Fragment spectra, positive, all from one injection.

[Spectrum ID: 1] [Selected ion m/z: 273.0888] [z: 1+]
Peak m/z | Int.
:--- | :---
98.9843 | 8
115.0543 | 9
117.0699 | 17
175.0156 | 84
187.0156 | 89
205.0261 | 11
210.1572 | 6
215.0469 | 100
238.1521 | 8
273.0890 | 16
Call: The ion is C14H18KO3+. This ion alone may not settle the call. Confidence 0.92. Retention time: 441 s.
Peak assignments: m/z 273.0890 C14H18KO3+ precursor; m/z 215.0469 C11H12KO2+ (C3H6O lost); m/z 205.0261 C9H10KO3+ (C5H8 lost); m/z 187.0156 C9H8KO2+ (C5H10O lost); m/z 175.0156 C8H8KO2+ (C6H10O lost); m/z 117.0699 C9H9+ (C5H9KO3 lost); m/z 115.0543 C9H7+ (C5H11KO3 lost); m/z 98.9843 C2H4KO2+ (C12H14O lost)

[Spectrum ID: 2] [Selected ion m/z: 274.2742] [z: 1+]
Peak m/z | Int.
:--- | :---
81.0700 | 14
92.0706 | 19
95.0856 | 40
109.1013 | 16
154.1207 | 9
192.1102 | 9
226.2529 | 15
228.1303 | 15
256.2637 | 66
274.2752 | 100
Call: The ion is C16H36NO2+. Confidence 0.97. Retention time: 555 s.
Peak assignments: m/z 274.2752 C16H36NO2+ precursor; m/z 256.2637 C16H34NO+ (H2O lost); m/z 226.2529 C15H32N+ (CH4O2 lost); m/z 109.1013 C8H13+ (C8H23NO2 lost); m/z 95.0856 C7H11+ (C9H25NO2 lost); m/z 92.0706 C3H10NO2+ (C13H26 lost); m/z 81.0700 C6H9+ (C10H27NO2 lost)

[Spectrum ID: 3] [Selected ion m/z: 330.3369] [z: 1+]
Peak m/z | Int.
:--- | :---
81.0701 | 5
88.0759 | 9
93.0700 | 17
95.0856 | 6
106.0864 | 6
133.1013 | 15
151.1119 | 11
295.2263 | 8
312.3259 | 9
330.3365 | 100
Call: The ion is C20H44NO2+. Confidence 0.96. Retention time: 596 s.
Peak assignments: m/z 330.3365 C20H44NO2+ precursor; m/z 312.3259 C20H42NO+ (H2O lost); m/z 95.0856 C7H11+; m/z 93.0700 C7H9+; m/z 81.0701 C6H9+

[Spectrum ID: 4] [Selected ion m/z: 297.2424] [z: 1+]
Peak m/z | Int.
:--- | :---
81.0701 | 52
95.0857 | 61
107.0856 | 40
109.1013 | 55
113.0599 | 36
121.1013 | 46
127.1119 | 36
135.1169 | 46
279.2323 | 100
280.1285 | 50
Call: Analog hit: FA 18:2 | [M+H-H2O]+ | delta +34.0055 | +H2O2. (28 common, 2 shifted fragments) That gives C18H33O3+. Treat the relationship as a lead only. Retention time: 636 s.
Peak assignments: m/z 279.2323 C18H31O2+ (H2O lost); m/z 135.1169 C10H15+ (C8H18O3 lost); m/z 127.1119 C8H15O+ (C10H18O2 lost); m/z 121.1013 C9H13+ (C9H20O3 lost); m/z 113.0599 C6H9O2+ (C12H24O lost); m/z 109.1013 C8H13+ (C10H20O3 lost); m/z 107.0856 C8H11+ (C10H22O3 lost); m/z 95.0857 C7H11+; m/z 81.0701 C6H9+

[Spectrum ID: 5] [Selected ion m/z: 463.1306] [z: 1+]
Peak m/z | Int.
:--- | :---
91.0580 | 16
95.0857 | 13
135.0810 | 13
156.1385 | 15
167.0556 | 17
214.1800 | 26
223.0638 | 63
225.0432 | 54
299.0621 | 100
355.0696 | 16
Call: The ion is C23H22F3N2O3S+. Confidence 0.97. Retention time: 659 s.
Peak assignments: m/z 355.0696 C19H10F3N2O2+ (C4H12OS lost); m/z 299.0621 C16H9F2N2O2+ (C7H13FOS lost); m/z 156.1385 C9H18NO+; m/z 95.0857 C7H11+; m/z 91.0580 C4H11S+

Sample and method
Source given for the study: environmental samples
MS platform: Q Exactive
Study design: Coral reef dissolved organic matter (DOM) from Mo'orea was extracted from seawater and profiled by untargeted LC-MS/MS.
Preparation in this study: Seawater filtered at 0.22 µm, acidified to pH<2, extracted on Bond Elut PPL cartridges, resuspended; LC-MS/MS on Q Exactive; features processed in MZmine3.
Setting: coral reef, Mo'orea
Method: Q Exactive LC-MS/MS, PPL extract
Material: seawater DOM (PPL extract)
Project: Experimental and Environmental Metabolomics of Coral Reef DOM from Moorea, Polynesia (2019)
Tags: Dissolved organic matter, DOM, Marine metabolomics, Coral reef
